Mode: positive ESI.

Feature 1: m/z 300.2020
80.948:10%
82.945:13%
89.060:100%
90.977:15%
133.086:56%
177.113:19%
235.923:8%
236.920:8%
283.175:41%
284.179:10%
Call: Hexaethylene glycol, OCCOCCOCCOCCOCCOCCO; C12H26O7, [M+NH4]+. No standard was run. Class: Organooxygen compounds. Confidence 0.92. Eluted at 0.2 min.
Candidates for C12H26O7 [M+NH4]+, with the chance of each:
  Hexaethylene glycol, OCCOCCOCCOCCOCCOCCO 0.92
  not listed 0.08
Fragment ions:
  89.060 = C4H9O2+
  133.086 = C6H13O3+
  283.175 = C12H27O7+

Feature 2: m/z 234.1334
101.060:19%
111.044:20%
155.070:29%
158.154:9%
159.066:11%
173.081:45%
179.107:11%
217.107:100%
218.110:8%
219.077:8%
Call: Composition C10H20NO5+; not identified further. Confidence 1.00. Eluted at 0.2 min.
Fragment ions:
  101.060 = C5H9O2+
  111.044 = C6H7O2+
  155.070 = C8H11O3+
  159.066 = C7H11O4+
  173.081 = C8H13O4+
  217.107 = C10H17O5+

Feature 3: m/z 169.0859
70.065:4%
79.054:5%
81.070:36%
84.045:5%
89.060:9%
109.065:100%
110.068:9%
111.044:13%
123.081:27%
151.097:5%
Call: Composition C9H13O3+; not identified further. Confidence 1.00. Eluted at 0.3 min.
Fragment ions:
  79.054 = C6H7+
  81.070 = C6H9+
  89.060 = C4H9O2+
  109.065 = C7H9O+
  111.044 = C6H7O2+

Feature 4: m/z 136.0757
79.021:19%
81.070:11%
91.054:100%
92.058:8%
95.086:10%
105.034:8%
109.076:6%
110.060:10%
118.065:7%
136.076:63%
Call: Composition C8H10NO+; not identified further. Confidence 1.00. Eluted at 0.4 min.
Fragment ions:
  81.070 = C6H9+
  91.054 = C7H7+
  105.034 = C7H5O+
  110.060 = C6H8NO+
  118.065 = C8H8N+
  136.076 = C8H10NO+ precursor

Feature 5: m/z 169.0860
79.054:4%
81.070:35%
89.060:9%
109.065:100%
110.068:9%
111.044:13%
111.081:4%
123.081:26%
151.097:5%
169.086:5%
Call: Composition C9H13O3+; not identified further. Confidence 1.00. Eluted at 0.8 min.
Fragment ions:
  79.054 = C6H7+
  81.070 = C6H9+
  89.060 = C4H9O2+
  109.065 = C7H9O+
  111.044 = C6H7O2+
  111.081 = C7H11O+
  169.086 = C9H13O3+ precursor

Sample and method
Sample: a blank or control run
